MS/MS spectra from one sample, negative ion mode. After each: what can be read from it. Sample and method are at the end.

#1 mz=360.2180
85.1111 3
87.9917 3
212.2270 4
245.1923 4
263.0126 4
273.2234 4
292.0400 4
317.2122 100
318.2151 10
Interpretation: Likely formula C21H31NO4 ([M-H]-, ion C21H30NO4-). Energy setting: 27.5.
Peak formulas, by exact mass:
- 317.2122: C20H29O3- (HNCO lost)
- 273.2234: C19H29O- (C2HNO3 lost)

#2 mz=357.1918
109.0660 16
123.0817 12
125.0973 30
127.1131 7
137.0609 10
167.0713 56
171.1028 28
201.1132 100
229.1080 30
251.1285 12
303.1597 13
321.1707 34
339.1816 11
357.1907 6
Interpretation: Likely formula C18H30O7 ([M-H]-, ion C18H29O7-). Energy setting: 27.5.
Peak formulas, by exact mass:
- 357.1907: precursor
- 339.1816: C18H27O6- (H2O lost)
- 321.1707: C18H25O5- (2 H2O lost)
- 303.1597: C18H23O4- (3 H2O lost)
- 251.1285: C14H19O4-
- 229.1080: C11H17O5-
- 201.1132: C10H17O4-
- 171.1028: C9H15O3-
- 167.0713: C9H11O3-
- 137.0609: C8H9O2-
- 127.1131: C8H15O-
- 125.0973: C8H13O-
- 123.0817: C8H11O-
- 109.0660: C7H9O-

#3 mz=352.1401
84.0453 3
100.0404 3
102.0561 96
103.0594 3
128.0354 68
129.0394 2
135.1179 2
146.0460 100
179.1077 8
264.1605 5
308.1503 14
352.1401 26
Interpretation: Likely formula C17H23NO7 ([M-H]-, ion C17H22NO7-). Energy setting: 27.5.
Peak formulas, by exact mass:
- 352.1401: precursor
- 308.1503: C16H22NO5- (CO2 lost)
- 264.1605: C15H22NO3- (C2O4 lost)
- 179.1077: C11H15O2-
- 146.0460: C5H8NO4-
- 128.0354: C5H6NO3-
- 102.0561: C4H8NO2-

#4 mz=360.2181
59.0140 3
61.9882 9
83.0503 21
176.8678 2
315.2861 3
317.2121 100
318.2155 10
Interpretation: Best formula C21H31NO4 as [M-H]-; not identified further. Energy setting: 27.5.
Peak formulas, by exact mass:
- 317.2121: C20H29O3- (HNCO lost)
- 83.0503: C5H7O-

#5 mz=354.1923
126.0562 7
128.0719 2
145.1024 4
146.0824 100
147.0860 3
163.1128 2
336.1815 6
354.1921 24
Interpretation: Composition C18H28NO6-; not identified further. Energy setting: 27.5.
Peak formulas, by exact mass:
- 354.1921: precursor
- 336.1815: C18H26NO5- (H2O lost)
- 146.0824: C6H12NO3-
- 126.0562: C6H8NO2-

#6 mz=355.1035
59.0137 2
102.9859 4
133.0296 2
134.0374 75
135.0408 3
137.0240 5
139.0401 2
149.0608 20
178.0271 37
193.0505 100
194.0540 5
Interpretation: Feruloyl Hexoside, COc1cc(C=CC(=O)OC2OC(CO)C(O)C(O)C2O)ccc1O or a close isomer (C16H20O9, [M-H]-). Likely class: Cinnamic acids and derivatives. Energy setting: 27.5.
Chance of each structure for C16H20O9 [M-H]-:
- Feruloyl Hexoside, COc1cc(C=CC(=O)OC2OC(CO)C(O)C(O)C2O)ccc1O (0.41)
- not listed (0.59)
Peak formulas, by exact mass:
- 193.0505: C10H9O4-
- 178.0271: C9H6O4-•
- 149.0608: C9H9O2-
- 137.0240: C7H5O3-
- 134.0374: C8H6O2-•

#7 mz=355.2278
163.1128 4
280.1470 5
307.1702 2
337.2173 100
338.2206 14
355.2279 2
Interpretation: Likely formula C23H32O3 ([M-H]-, ion C23H31O3-). Energy setting: 27.5.
Chance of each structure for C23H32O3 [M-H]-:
- Cc1cc(O)c(C(C)(C)C)cc1C(O)c1cc(C(C)(C)C)c(O)cc1C (in silico) (0.15)
- Cc1cc(C(O)c2cc(C)c(O)c(C(C)(C)C)c2)cc(C(C)(C)C)c1O (in silico) (0.03)
- not listed (0.82)
Peak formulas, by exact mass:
- 355.2279: precursor
- 337.2173: C23H29O2- (H2O lost)

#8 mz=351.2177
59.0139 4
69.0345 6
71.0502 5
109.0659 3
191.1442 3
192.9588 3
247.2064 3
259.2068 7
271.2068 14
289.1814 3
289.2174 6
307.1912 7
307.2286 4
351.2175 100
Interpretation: Composition C20H31O5-; not identified further. Energy setting: 27.5.
Peak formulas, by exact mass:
- 351.2175: precursor
- 307.2286: C19H31O3- (CO2 lost)
- 307.1912: C18H27O4- (C2H4O lost)
- 289.2174: C19H29O2- (CH2O3 lost)
- 289.1814: C18H25O3- (C2H6O2 lost)
- 271.2068: C19H27O- (CH4O4 lost)
- 259.2068: C18H27O- (C2H4O4 lost)
- 247.2064: C17H27O-
- 191.1442: C13H19O-
- 109.0659: C7H9O-
- 71.0502: C4H7O-
- 69.0345: C4H5O-
- 59.0139: C2H3O2-

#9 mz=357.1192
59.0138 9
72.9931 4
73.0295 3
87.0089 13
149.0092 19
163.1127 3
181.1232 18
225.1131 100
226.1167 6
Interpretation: Likely formula C16H22O9 ([M-H]-, ion C16H21O9-). Energy setting: 27.5.
Peak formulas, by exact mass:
- 225.1131: C12H17O4-
- 181.1232: C11H17O2-
- 149.0092: C4H5O6-
- 87.0089: C3H3O3-
- 59.0138: C2H3O2-

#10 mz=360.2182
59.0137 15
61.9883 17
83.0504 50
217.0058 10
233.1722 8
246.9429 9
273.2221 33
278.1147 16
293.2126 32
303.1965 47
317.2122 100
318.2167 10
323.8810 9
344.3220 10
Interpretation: Ion formula probably C21H30NO4-. Energy setting: 27.5.
Peak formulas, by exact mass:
- 317.2122: C20H29O3- (HNCO lost)
- 303.1965: C19H27O3- (C2H3NO lost)
- 293.2126: C18H29O3- (C3HNO lost)
- 273.2221: C19H29O- (C2HNO3 lost)
- 83.0504: C5H7O-
- 59.0137: C2H3O2-

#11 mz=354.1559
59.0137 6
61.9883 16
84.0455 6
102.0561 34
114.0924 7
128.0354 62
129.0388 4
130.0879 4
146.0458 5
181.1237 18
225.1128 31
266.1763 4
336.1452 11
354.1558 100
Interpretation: Composition C17H24NO7-; not identified further. Likely class: Carboxylic acids and derivatives. Energy setting: 27.5.
Peak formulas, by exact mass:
- 354.1558: precursor
- 336.1452: C17H22NO6- (H2O lost)
- 266.1763: C15H24NO3- (C2O4 lost)
- 225.1128: C12H17O4-
- 181.1237: C11H17O2-
- 146.0458: C5H8NO4-
- 130.0879: C6H12NO2-
- 128.0354: C5H6NO3-
- 114.0924: C6H12NO-
- 102.0561: C4H8NO2-
- 84.0455: C4H6NO-
- 59.0137: C2H3O2-

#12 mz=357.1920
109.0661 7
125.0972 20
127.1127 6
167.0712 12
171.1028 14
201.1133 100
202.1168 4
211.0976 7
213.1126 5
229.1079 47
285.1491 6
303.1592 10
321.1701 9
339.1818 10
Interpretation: Likely formula C18H30O7 ([M-H]-, ion C18H29O7-). Likely class: Fatty Acyls. Energy setting: 27.5.
Peak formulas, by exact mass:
- 339.1818: C18H27O6- (H2O lost)
- 285.1491: C18H21O3- (H8O4 lost)
- 229.1079: C11H17O5-
- 213.1126: C11H17O4-
- 211.0976: C11H15O4-
- 201.1133: C10H17O4-
- 171.1028: C9H15O3-
- 167.0712: C9H11O3-
- 127.1127: C8H15O-
- 125.0972: C8H13O-
- 109.0661: C7H9O-

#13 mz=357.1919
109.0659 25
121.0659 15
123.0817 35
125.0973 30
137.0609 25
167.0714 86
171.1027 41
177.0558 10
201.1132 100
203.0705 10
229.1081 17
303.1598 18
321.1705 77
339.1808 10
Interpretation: Likely formula C18H30O7 ([M-H]-, ion C18H29O7-). Energy setting: 27.5.
Peak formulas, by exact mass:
- 339.1808: C18H27O6- (H2O lost)
- 321.1705: C18H25O5- (2 H2O lost)
- 303.1598: C18H23O4- (3 H2O lost)
- 229.1081: C11H17O5-
- 201.1132: C10H17O4-
- 177.0558: C10H9O3-
- 171.1027: C9H15O3-
- 167.0714: C9H11O3-
- 137.0609: C8H9O2-
- 125.0973: C8H13O-
- 123.0817: C8H11O-
- 121.0659: C8H9O-
- 109.0659: C7H9O-

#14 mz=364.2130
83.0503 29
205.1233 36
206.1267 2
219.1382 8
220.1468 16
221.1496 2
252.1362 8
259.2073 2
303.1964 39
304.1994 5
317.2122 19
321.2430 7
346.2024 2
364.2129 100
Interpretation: Likely formula C20H31NO5 ([M-H]-, ion C20H30NO5-). Energy setting: 27.5.
Chance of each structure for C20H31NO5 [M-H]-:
- C=C1CCC2C(C)(C(=O)O)CCCC2(C)C1CC=C(C)C(O)C[N+](=O)[O-] (in silico) (0.11)
- not listed (0.89)
Peak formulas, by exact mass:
- 364.2129: precursor
- 346.2024: C20H28NO4- (H2O lost)
- 303.1964: C19H27O3- (CH3NO2 lost)
- 259.2073: C18H27O-
- 252.1362: C14H20O4-•
- 220.1468: C14H20O2-•
- 205.1233: C13H17O2-
- 83.0503: C5H7O-

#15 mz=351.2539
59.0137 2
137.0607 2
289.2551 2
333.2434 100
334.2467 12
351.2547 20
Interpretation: Likely formula C21H36O4 ([M-H]-, ion C21H35O4-). Energy setting: 27.5.
Peak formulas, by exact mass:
- 351.2547: precursor
- 333.2434: C21H33O3- (H2O lost)

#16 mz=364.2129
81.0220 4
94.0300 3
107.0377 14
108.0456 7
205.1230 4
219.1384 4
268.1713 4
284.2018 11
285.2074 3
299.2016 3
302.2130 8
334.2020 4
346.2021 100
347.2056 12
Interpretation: Likely formula C20H31NO5 ([M-H]-, ion C20H30NO5-). Energy setting: 27.5.
Peak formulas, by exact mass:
- 346.2021: C20H28NO4- (H2O lost)
- 302.2130: C19H28NO2- (CH2O3 lost)
- 284.2018: C19H26NO- (CH4O4 lost)
- 268.1713: C18H22NO- (C2H8O4 lost)
- 219.1384: C14H19O2-
- 205.1230: C13H17O2-
- 108.0456: C6H6NO-
- 107.0377: C6H5NO-•

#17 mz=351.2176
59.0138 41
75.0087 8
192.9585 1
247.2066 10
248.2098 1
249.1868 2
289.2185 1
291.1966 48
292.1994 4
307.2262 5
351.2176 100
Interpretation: Composition C20H31O5-; not identified further. Energy setting: 27.5.
Peak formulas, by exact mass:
- 351.2176: precursor
- 291.1966: C18H27O3- (C2H4O2 lost)
- 247.2066: C17H27O-
- 75.0087: C2H3O3-
- 59.0138: C2H3O2-

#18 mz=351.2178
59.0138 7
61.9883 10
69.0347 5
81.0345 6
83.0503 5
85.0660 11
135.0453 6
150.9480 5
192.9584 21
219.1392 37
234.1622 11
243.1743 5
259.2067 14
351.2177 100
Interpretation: Composition C20H31O5-; not identified further. Energy setting: 27.5.
Peak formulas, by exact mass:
- 351.2177: precursor
- 259.2067: C18H27O- (C2H4O4 lost)
- 234.1622: C15H22O2-•
- 219.1392: C14H19O2-
- 135.0453: C8H7O2-
- 85.0660: C5H9O-
- 83.0503: C5H7O-
- 81.0345: C5H5O-
- 69.0347: C4H5O-
- 59.0138: C2H3O2-

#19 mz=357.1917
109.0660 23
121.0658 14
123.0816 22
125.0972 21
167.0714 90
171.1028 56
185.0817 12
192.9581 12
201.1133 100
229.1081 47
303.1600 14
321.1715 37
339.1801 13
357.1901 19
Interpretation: Likely formula C18H30O7 ([M-H]-, ion C18H29O7-). Energy setting: 27.5.
Peak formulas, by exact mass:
- 357.1901: precursor
- 321.1715: C18H25O5- (2 H2O lost)
- 303.1600: C18H23O4- (3 H2O lost)
- 229.1081: C11H17O5-
- 201.1133: C10H17O4-
- 185.0817: C9H13O4-
- 171.1028: C9H15O3-
- 167.0714: C9H11O3-
- 125.0972: C8H13O-
- 123.0816: C8H11O-
- 121.0658: C8H9O-
- 109.0660: C7H9O-

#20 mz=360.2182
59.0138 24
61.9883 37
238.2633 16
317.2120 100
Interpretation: Composition C21H30NO4-; not identified further. Energy setting: 27.5.
Peak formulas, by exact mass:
- 317.2120: C20H29O3- (HNCO lost)
- 59.0138: C2H3O2-

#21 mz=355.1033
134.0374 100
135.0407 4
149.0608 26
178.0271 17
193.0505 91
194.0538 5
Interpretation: Feruloyl Hexoside, COc1cc(C=CC(=O)OC2OC(CO)C(O)C(O)C2O)ccc1O or a close isomer (C16H20O9, [M-H]-). Likely class: Cinnamic acids and derivatives. Energy setting: 27.5.
Chance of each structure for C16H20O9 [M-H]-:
- Feruloyl Hexoside, COc1cc(C=CC(=O)OC2OC(CO)C(O)C(O)C2O)ccc1O (0.41)
- not listed (0.59)
Peak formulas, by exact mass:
- 193.0505: C10H9O4-
- 178.0271: C9H6O4-•
- 149.0608: C9H9O2-
- 134.0374: C8H6O2-•

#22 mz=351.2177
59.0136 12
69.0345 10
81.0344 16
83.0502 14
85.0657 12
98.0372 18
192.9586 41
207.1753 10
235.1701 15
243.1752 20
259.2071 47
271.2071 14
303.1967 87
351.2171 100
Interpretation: Composition C20H31O5-; not identified further. Energy setting: 27.5.
Peak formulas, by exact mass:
- 351.2171: precursor
- 303.1967: C19H27O3- (CH4O2 lost)
- 271.2071: C19H27O- (CH4O4 lost)
- 259.2071: C18H27O- (C2H4O4 lost)
- 243.1752: C17H23O-
- 235.1701: C15H23O2-
- 207.1753: C14H23O-
- 85.0657: C5H9O-
- 83.0502: C5H7O-
- 81.0344: C5H5O-
- 69.0345: C4H5O-
- 59.0136: C2H3O2-

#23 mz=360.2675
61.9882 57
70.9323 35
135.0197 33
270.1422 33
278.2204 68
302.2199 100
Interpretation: No confident match or formula. Energy setting: 27.5.

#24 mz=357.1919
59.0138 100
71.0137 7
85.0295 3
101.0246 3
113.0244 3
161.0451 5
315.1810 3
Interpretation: Likely formula C18H30O7 ([M-H]-, ion C18H29O7-). Energy setting: 27.5.
Peak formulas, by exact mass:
- 161.0451: C6H9O5-
- 71.0137: C3H3O2-
- 59.0138: C2H3O2-

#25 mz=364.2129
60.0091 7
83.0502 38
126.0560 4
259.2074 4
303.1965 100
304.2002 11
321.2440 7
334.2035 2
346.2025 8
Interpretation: Likely formula C20H31NO5 ([M-H]-, ion C20H30NO5-). Energy setting: 27.5.
Peak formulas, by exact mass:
- 346.2025: C20H28NO4- (H2O lost)
- 303.1965: C19H27O3- (CH3NO2 lost)
- 126.0560: C6H8NO2-
- 83.0502: C5H7O-
- 60.0091: CH2NO2-

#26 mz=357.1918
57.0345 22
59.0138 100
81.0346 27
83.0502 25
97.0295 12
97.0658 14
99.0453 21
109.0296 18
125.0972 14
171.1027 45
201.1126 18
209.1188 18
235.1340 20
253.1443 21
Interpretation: Composition C18H29O7-; not identified further. Energy setting: 27.5.
Peak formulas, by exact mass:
- 253.1443: C14H21O4-
- 235.1340: C14H19O3-
- 209.1188: C12H17O3-
- 201.1126: C10H17O4-
- 171.1027: C9H15O3-
- 125.0972: C8H13O-
- 109.0296: C6H5O2-
- 99.0453: C5H7O2-
- 97.0658: C6H9O-
- 97.0295: C5H5O2-
- 83.0502: C5H7O-
- 81.0346: C5H5O-
- 59.0138: C2H3O2-
- 57.0345: C3H5O-

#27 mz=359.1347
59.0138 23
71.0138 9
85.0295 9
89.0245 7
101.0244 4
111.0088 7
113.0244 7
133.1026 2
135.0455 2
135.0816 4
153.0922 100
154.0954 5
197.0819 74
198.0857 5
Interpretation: Likely formula C16H24O9 ([M-H]-, ion C16H23O9-). Energy setting: 27.5.
Peak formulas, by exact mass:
- 197.0819: C10H13O4-
- 153.0922: C9H13O2-
- 135.0816: C9H11O-
- 113.0244: C5H5O3-
- 111.0088: C5H3O3-
- 101.0244: C4H5O3-
- 89.0245: C3H5O3-
- 85.0295: C4H5O2-
- 71.0138: C3H3O2-
- 59.0138: C2H3O2-

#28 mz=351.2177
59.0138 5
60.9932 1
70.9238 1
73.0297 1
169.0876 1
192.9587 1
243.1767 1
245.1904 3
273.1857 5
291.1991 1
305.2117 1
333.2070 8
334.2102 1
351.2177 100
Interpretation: Composition C20H31O5-; not identified further. Energy setting: 27.5.
Peak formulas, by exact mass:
- 351.2177: precursor
- 333.2070: C20H29O4- (H2O lost)
- 305.2117: C19H29O3- (CH2O2 lost)
- 273.1857: C18H25O2- (C2H6O3 lost)
- 243.1767: C17H23O-
- 169.0876: C9H13O3-
- 73.0297: C3H5O2-
- 60.9932: CHO3-
- 59.0138: C2H3O2-

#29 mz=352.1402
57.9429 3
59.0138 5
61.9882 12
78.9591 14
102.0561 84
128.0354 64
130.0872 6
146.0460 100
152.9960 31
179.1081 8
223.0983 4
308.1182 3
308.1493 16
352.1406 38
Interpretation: Composition C17H22NO7-; not identified further. Likely class: Carboxylic acids and derivatives. Energy setting: 27.5.
Peak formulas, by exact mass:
- 352.1406: precursor
- 179.1081: C11H15O2-
- 146.0460: C5H8NO4-
- 130.0872: C6H12NO2-
- 128.0354: C5H6NO3-
- 102.0561: C4H8NO2-
- 59.0138: C2H3O2-

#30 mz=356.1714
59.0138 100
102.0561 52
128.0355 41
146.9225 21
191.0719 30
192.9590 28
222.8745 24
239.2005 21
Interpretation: Composition C17H26NO7-; not identified further. Energy setting: 27.5.
Peak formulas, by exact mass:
- 191.0719: C11H11O3-
- 128.0355: C5H6NO3-
- 102.0561: C4H8NO2-
- 59.0138: C2H3O2-

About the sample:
Source given for the study: Sagittaria trifolia
MS platform: Q Exactive
Title: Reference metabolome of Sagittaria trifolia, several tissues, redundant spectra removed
